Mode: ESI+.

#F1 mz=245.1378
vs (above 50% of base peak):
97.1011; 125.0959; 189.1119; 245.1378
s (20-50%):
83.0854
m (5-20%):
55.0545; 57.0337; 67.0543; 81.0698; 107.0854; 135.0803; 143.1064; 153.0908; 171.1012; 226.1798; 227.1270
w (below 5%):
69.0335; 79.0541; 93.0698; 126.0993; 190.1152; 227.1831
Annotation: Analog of Diethyl 2-methyl-3-oxosuccinate (CCOC(=O)C(=O)C(C)C(=O)OCC); mass difference +42.0470, +C3H6. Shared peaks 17, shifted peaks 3. Formula C12H20O5, [M+H]+. The scaffold is a hypothesis. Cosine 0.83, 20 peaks. RT 4.6 min.
Fragment ions: 55.0545: C4H7+; 57.0337: C3H5O+; 67.0543: C5H7+; 69.0335: C4H5O+; 79.0541: C6H7+; 81.0698: C6H9+; 83.0854: C6H11+; 93.0698: C7H9+; 97.1011: C7H13+; 107.0854: C8H11+; 135.0803: C9H11O+; 153.0908: C9H13O2+ (C3H8O3 lost); 171.1012: C9H15O3+ (C3H6O2 lost); 189.1119: C9H17O4+ (C3H4O lost); 245.1378: precursor

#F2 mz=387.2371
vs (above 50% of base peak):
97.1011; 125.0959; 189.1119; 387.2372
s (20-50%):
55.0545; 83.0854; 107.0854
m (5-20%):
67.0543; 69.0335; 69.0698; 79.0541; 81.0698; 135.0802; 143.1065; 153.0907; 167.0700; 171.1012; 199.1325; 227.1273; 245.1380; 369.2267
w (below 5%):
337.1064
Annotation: Ion formula C20H35O7+; adduct and structure open. RT 4.6 min.
Fragment ions: 55.0545: C4H7+; 67.0543: C5H7+; 69.0335: C4H5O+; 69.0698: C5H9+; 79.0541: C6H7+; 81.0698: C6H9+; 83.0854: C6H11+; 97.1011: C7H13+; 107.0854: C8H11+; 135.0802: C9H11O+; 143.1065: C8H15O2+; 153.0907: C9H13O2+; 167.0700: C9H11O3+; 171.1012: C9H15O3+; 189.1119: C9H17O4+; 199.1325: C11H19O3+; 227.1273: C12H19O4+; 245.1380: C12H21O5+; 369.2267: C20H33O6+ (H2O lost); 387.2372: precursor

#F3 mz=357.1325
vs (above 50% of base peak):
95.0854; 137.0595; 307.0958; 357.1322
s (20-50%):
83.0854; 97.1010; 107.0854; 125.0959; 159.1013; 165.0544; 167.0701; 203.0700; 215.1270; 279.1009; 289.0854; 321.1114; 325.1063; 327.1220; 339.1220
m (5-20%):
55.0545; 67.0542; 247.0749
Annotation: Ion formula C20H21O6+; adduct and structure open. RT 4.6 min.
Fragment ions: 55.0545: C4H7+; 67.0542: C5H7+; 83.0854: C6H11+; 95.0854: C7H11+; 97.1010: C7H13+; 107.0854: C8H11+; 137.0595: C8H9O2+; 159.1013: C8H15O3+; 165.0544: C9H9O3+; 167.0701: C9H11O3+; 203.0700: C12H11O3+; 247.0749: C17H11O2+; 279.1009: C18H15O3+ (C2H6O3 lost); 289.0854: C19H13O3+ (CH8O3 lost); 307.0958: C19H15O4+ (CH6O2 lost); 321.1114: C20H17O4+ (2 H2O lost); 325.1063: C19H17O5+ (CH4O lost); 327.1220: C19H19O5+ (CH2O lost); 339.1220: C20H19O5+ (H2O lost); 357.1322: precursor

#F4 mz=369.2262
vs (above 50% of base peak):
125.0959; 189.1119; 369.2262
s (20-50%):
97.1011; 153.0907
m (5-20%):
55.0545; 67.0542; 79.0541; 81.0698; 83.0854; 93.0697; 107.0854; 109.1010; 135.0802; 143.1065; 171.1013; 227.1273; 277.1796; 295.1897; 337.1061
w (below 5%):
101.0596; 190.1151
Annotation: Ion formula C20H33O6+; adduct and structure open. RT 4.6 min.
Fragment ions: 55.0545: C4H7+; 67.0542: C5H7+; 79.0541: C6H7+; 81.0698: C6H9+; 83.0854: C6H11+; 93.0697: C7H9+; 97.1011: C7H13+; 101.0596: C5H9O2+; 107.0854: C8H11+; 109.1010: C8H13+; 135.0802: C9H11O+; 143.1065: C8H15O2+; 153.0907: C9H13O2+; 171.1013: C9H15O3+; 189.1119: C9H17O4+; 227.1273: C12H19O4+; 277.1796: C17H25O3+ (C3H8O3 lost); 295.1897: C17H27O4+ (C3H6O2 lost); 369.2262: precursor

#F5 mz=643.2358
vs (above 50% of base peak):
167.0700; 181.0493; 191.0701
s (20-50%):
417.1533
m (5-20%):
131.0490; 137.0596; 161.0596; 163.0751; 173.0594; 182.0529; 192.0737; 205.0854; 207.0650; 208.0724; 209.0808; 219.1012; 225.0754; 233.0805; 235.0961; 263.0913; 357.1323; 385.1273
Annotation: C33H39O13+; most likely C33H38O13 as [M+H]+. No structure assigned. Class: Furanoid lignans. RT 4.7 min.
Fragment ions: 131.0490: C9H7O+; 137.0596: C8H9O2+; 161.0596: C10H9O2+; 163.0751: C10H11O2+; 167.0700: C9H11O3+; 173.0594: C11H9O2+; 181.0493: C9H9O4+; 191.0701: C11H11O3+; 205.0854: C12H13O3+; 207.0650: C11H11O4+; 209.0808: C11H13O4+; 219.1012: C13H15O3+; 225.0754: C11H13O5+; 233.0805: C13H13O4+; 235.0961: C13H15O4+; 263.0913: C14H15O5+; 357.1323: C20H21O6+; 385.1273: C21H21O7+; 417.1533: C22H25O8+

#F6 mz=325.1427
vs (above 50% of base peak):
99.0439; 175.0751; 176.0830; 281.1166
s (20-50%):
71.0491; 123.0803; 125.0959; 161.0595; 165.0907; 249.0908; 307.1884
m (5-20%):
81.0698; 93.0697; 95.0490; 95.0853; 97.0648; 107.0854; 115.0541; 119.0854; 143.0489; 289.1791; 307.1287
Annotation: Ion formula C20H21O4+; adduct and structure open. RT 4.7 min.
Fragment ions: 71.0491: C4H7O+; 81.0698: C6H9+; 93.0697: C7H9+; 95.0490: C6H7O+; 95.0853: C7H11+; 97.0648: C6H9O+; 99.0439: C5H7O2+; 107.0854: C8H11+; 115.0541: C9H7+; 119.0854: C9H11+; 143.0489: C10H7O+; 161.0595: C10H9O2+; 165.0907: C10H13O2+; 175.0751: C11H11O2+; 176.0830: C11H12O2+•; 249.0908: C17H13O2+ (C3H8O2 lost); 281.1166: C18H17O3+ (C2H4O lost)

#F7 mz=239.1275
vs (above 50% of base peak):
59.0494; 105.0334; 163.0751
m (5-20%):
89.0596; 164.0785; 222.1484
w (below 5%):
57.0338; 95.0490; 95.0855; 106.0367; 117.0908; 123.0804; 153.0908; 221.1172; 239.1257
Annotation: C13H19O4+; most likely C13H18O4 as [M+H]+. No structure assigned. Class: Benzene and substituted derivatives. RT 4.7 min.
Candidates for C13H18O4 [M+H]+, with the chance of each: 10% 1-(2-hydroxypropoxy)propan-2-yl benzoate, CC(O)COCC(C)OC(=O)c1ccccc1; 90% something else
Fragment ions: 59.0494: C3H7O+; 89.0596: C4H9O2+; 105.0334: C7H5O+; 153.0908: C9H13O2+ (C4H6O2 lost); 163.0751: C10H11O2+ (C3H8O2 lost); 221.1172: C13H17O3+ (H2O lost); 239.1257: precursor

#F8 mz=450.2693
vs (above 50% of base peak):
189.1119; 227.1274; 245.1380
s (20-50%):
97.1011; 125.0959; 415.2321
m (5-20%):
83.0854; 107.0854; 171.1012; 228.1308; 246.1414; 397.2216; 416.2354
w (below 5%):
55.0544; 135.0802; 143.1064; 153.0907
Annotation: Ion formula probably C21H40NO9+. RT 4.8 min.
Fragment ions: 83.0854: C6H11+; 97.1011: C7H13+; 107.0854: C8H11+; 153.0907: C9H13O2+; 171.1012: C9H15O3+; 189.1119: C9H17O4+; 227.1274: C12H19O4+; 245.1380: C12H21O5+; 397.2216: C21H33O7+ (2 H2O + NH3 lost); 415.2321: C21H35O8+ (H2O + NH3 lost)

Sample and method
Source given for the study: built environment
Instrument: Q Exactive
Method: C18 positive ESI Q Exactive Plus
Extract: 50% ethanol
Title: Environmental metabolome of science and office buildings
Tags: built environment
